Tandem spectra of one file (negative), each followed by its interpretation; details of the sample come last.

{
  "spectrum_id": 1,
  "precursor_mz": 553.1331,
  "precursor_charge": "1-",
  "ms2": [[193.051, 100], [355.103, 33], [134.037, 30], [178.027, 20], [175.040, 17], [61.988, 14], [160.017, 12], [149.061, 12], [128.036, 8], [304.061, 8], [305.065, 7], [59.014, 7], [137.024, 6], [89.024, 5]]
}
Fragment formulas: 355.103 C16H19O9-, 193.051 C10H9O4-. The ion is C22H30ClO14-. CE 27.5.

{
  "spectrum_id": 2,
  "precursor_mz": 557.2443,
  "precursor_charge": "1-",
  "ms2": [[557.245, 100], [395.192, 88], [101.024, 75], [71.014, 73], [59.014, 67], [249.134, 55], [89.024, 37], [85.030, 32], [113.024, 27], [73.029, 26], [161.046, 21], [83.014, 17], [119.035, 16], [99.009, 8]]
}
Fragment formulas: 395.192 C17H31O10-, 101.024 C4H5O3-, 71.014 C3H3O2-. The ion is C23H41O15-. CE 27.5.

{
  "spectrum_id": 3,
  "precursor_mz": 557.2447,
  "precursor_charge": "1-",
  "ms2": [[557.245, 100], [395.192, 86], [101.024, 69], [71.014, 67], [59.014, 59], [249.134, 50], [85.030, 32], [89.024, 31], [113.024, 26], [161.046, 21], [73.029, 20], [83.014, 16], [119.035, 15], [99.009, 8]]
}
Peaks explained: 395.192 C17H31O10-, 249.134 C11H21O6-, 101.024 C4H5O3-, 85.030 C4H5O2-, 71.014 C3H3O2-, 59.014 C2H3O2-. The ion is C23H41O15-. CE 27.5.

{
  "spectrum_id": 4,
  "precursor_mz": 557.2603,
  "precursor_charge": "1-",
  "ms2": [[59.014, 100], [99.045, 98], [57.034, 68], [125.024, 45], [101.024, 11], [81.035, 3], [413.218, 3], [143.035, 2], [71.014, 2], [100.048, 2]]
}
Fragments: 99.045 C5H7O2-, 59.014 C2H3O2-. The ion is C27H41O12-. CE 27.5.

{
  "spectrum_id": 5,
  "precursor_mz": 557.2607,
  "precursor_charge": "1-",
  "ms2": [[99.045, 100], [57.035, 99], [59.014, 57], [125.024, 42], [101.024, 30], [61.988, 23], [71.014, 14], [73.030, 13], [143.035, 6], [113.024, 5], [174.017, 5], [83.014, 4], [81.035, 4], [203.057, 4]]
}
The ion is C27H41O12-. CE 27.5.

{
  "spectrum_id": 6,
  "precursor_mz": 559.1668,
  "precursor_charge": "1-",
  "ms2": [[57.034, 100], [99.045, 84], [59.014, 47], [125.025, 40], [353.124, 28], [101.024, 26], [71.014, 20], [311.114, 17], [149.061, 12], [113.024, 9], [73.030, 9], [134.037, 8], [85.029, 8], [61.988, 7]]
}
Fragment formulas: 125.025 C6H5O3-, 99.045 C5H7O2-, 59.014 C2H3O2-, 57.034 C3H5O-. Ion C24H31O15-, likely [M-H]- of C24H32O15; structure open. CE 27.5.

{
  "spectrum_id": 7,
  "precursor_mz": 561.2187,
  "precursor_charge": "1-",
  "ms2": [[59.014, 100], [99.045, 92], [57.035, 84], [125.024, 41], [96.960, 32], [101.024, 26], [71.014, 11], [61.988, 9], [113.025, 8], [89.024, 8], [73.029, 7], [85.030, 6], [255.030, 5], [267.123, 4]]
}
Ion C25H37O14-, likely [M-H]- of C25H38O14; structure open. CE 27.5.

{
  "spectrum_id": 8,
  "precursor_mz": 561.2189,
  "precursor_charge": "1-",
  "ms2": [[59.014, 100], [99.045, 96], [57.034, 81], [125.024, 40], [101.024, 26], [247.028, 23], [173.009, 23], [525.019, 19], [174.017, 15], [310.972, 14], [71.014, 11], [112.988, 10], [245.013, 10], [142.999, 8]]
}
Assigned ions: 173.009 C6H5O6-, 125.024 C6H5O3-, 101.024 C4H5O3-, 99.045 C5H7O2-, 59.014 C2H3O2-, 57.034 C3H5O-. Ion C25H37O14-, likely [M-H]- of C25H38O14; structure open. CE 27.5.

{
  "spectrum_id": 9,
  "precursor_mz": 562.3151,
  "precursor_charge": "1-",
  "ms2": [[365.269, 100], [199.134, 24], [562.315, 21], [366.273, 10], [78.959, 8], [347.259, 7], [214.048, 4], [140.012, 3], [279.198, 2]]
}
Ion C27H49NO9P-, likely [M-H]- of C27H50NO9P; structure open. Class: Glycerophospholipids. CE 27.5.

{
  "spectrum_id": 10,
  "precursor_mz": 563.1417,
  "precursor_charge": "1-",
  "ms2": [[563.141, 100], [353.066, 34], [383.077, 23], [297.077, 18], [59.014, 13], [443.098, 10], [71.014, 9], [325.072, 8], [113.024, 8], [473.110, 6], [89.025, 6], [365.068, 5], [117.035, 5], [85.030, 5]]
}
The precursor loses C6H12O6 (a hexose) to 383.077. [M-H]- of C26H28O14. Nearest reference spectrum Schaftoside, O=c1cc(-c2ccc(O)cc2)oc2c(C3OCC(O)C(O)C3O)c(O)c(C3OC(CO)C(O)C(O)C3O)c(O)c12; the fit is partial, so an isomer is as likely. The spectrum does not separate it from Isoschaftoside (O=c1cc(-c2ccc(O)cc2)oc2c(C3OC(CO)C(O)C(O)C3O)c(O)c(C3OCC(O)C(O)C3O)c(O)c12). Class: Phenylpropanoids and polyketides > Flavonoids. CE 27.5.

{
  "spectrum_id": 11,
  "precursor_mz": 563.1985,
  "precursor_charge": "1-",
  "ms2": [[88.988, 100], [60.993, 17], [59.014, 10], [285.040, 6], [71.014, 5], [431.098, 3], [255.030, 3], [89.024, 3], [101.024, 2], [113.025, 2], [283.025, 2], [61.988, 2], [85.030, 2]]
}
Best ion formula, uncertain: C24H35O15-. CE 27.5.

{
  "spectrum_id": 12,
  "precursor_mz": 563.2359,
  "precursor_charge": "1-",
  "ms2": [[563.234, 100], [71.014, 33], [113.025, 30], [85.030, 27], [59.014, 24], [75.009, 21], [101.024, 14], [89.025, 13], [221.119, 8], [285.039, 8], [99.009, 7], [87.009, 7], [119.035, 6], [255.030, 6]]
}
Fragment formulas: 113.025 C5H5O3-, 71.014 C3H3O2-. Ion C25H39O14-, likely [M-H]- of C25H40O14; structure open. CE 27.5.

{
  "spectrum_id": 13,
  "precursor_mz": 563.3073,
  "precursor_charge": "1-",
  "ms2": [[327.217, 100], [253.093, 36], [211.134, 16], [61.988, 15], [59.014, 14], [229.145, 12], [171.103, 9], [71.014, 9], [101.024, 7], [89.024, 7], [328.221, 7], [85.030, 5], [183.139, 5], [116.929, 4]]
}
The ion is C27H47O12-. CE 27.5.

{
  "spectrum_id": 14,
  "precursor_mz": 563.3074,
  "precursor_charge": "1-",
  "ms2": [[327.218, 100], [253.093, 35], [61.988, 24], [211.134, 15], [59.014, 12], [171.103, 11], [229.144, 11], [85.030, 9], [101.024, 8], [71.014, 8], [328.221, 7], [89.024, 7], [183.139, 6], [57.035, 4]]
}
The ion is C27H47O12-. CE 27.5.

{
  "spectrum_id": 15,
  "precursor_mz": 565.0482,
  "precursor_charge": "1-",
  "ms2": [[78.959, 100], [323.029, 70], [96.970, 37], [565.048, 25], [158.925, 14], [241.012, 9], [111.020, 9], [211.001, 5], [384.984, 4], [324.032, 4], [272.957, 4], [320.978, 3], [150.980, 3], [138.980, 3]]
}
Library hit: Uridine diphosphate glucose; C15H24N2O17P2; [M-H]-; O=c1ccn(C2OC(COP(=O)(O)OP(=O)(O)OC3OC(CO)C(O)C(O)C3O)C(O)C2O)c(=O)[nH]1. Isomers are not excluded. Belongs to Nucleosides, nucleotides, and analogues / Pyrimidine nucleotides. CE 27.5.

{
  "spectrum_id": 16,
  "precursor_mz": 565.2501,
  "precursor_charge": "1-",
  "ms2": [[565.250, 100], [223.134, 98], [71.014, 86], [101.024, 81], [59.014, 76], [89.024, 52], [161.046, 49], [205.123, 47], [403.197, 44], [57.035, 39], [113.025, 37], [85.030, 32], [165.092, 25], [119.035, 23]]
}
Ion C25H41O14-, likely [M-H]- of C25H42O14; structure open. CE 27.5.

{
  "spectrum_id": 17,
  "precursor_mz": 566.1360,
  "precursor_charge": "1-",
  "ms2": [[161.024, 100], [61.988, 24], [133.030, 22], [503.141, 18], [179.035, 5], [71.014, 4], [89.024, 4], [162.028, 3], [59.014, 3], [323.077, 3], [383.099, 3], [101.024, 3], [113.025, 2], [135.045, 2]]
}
Fragment formulas: 179.035 C9H7O4-, 161.024 C9H5O3-, 133.030 C8H5O2-. Level 4: C21H28NO17-. CE 27.5.

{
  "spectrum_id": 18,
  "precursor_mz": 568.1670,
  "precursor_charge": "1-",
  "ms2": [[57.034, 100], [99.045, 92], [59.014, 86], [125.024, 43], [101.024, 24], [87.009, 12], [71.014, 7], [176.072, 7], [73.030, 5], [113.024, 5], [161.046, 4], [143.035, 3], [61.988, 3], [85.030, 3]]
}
Peaks explained: 99.045 C5H7O2-, 59.014 C2H3O2-, 57.034 C3H5O-. Best ion formula, uncertain: C25H30NO14-. CE 27.5.

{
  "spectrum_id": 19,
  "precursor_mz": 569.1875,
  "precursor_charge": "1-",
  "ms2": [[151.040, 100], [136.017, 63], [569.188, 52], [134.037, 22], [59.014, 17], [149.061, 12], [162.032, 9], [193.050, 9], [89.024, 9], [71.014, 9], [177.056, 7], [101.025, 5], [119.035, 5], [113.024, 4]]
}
Assigned ions: 151.040 C8H7O3-, 149.061 C9H9O2-, 59.014 C2H3O2-. Ion C26H33O14-, likely [M-H]- of C26H34O14; structure open. CE 27.5.

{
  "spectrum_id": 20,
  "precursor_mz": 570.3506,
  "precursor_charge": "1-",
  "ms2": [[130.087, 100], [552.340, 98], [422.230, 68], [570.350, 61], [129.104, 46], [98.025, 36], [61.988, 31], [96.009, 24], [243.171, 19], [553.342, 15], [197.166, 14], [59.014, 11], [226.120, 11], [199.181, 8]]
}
Main product ions: 552.340 C27H46N5O7-, 130.087 C6H12NO2-. The ion is C27H48N5O8-. Class: Carboxylic acids and derivatives. CE 27.5.

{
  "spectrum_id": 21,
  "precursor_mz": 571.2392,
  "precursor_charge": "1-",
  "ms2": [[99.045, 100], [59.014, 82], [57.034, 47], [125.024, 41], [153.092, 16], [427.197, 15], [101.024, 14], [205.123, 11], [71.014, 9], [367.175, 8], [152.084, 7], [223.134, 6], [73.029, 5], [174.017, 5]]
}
Ion C27H39O13-, likely [M-H]- of C27H40O13; structure open. CE 27.5.

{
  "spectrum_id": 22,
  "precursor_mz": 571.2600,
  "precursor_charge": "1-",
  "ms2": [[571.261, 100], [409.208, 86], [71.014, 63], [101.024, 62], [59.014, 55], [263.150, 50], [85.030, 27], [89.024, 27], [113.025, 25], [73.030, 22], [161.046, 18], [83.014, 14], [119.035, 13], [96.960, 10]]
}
The ion is C24H43O15-. CE 27.5.

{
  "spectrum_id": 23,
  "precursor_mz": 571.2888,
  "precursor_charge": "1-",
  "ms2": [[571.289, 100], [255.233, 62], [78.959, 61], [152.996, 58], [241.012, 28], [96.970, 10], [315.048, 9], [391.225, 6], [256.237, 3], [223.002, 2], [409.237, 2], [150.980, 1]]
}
Fragments: 255.233 C16H31O2-, 152.996 C3H6O5P-, 78.959 O3P-. [M-H]- of LPI 16:0, C25H49O12P (rule-based lipid annotation). CE 27.5.

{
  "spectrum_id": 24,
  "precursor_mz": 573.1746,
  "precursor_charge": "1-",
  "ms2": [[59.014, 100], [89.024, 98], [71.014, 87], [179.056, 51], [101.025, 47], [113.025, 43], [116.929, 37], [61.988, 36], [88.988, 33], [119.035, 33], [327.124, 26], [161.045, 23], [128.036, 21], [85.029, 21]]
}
The ion is C26H34ClO12-. CE 27.5.

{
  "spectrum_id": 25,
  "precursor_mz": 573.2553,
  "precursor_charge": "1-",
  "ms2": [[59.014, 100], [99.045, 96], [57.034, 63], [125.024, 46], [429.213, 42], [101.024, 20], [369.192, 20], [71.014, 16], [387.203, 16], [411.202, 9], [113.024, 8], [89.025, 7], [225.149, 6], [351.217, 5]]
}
Fragments: 99.045 C5H7O2-, 59.014 C2H3O2-, 57.034 C3H5O-. The ion is C27H41O13-. Class: Saccharolipids. CE 27.5.

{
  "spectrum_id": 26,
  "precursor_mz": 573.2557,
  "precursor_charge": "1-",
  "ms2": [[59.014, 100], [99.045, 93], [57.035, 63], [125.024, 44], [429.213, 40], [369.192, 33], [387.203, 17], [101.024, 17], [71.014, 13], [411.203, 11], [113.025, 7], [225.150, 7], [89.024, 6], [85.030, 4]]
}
The ion is C27H41O13-. Class: Saccharolipids. CE 27.5.

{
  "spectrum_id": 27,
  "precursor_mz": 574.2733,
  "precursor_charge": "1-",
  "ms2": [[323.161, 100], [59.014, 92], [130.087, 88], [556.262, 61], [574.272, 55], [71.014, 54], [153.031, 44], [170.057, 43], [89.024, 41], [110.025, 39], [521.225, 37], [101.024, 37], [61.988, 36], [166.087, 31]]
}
Formula only (level 4): ion C24H40N5O11-; adduct uncertain. CE 27.5.

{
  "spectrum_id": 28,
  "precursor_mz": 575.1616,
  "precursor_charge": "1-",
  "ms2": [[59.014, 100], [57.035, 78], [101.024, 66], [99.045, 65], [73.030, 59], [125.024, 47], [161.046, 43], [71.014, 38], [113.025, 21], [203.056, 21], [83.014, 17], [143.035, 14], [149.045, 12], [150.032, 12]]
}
Ion C24H31O16-, likely [M-H]- of C24H32O16; structure open. CE 27.5.

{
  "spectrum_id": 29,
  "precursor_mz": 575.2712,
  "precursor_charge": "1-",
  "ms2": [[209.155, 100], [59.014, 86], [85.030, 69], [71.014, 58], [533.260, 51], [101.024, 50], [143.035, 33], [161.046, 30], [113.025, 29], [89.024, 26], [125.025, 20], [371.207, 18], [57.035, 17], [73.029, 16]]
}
The ion is C27H43O13-. CE 27.5.

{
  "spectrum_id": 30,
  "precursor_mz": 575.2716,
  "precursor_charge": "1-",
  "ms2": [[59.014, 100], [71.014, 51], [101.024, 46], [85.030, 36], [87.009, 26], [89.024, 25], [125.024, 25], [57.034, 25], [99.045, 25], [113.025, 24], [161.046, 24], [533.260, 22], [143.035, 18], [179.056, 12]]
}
Main product ions: 101.024 C4H5O3-, 85.030 C4H5O2-, 71.014 C3H3O2-, 59.014 C2H3O2-. Ion C27H43O13-, likely [M-H]- of C27H44O13; structure open. CE 27.5.

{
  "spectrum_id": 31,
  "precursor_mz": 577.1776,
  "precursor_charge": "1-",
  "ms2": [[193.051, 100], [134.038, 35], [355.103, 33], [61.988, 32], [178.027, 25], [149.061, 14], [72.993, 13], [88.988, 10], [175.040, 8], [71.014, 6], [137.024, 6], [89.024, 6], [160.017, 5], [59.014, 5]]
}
The ion is C24H33O16-. CE 27.5.

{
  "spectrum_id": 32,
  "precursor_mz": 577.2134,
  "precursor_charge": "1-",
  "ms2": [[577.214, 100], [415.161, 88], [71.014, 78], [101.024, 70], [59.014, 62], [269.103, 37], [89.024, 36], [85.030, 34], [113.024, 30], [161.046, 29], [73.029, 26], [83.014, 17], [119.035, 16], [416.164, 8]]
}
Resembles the [M+HCOO]- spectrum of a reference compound (CC1(C)C2CC=C(COC3OC(COC4OCC(O)(CO)C4O)C(O)C(O)C3O)C1C2, m/z 491.2134); the precursor differs by +C3H2O3. So [M+HCOO]- of C24H36O13. The link is tentative. CE 27.5.

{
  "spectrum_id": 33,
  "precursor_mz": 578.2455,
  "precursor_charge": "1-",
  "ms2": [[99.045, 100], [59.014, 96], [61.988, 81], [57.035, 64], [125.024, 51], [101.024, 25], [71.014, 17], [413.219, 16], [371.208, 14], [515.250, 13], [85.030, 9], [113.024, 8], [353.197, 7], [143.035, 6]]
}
Best ion formula, uncertain: C25H40NO14-. CE 27.5.

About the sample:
Study organism: Allium macrostemon
Acquired on: Q Exactive
Project: Reference metabolome of Allium macrostemon, several tissues, redundant spectra removed
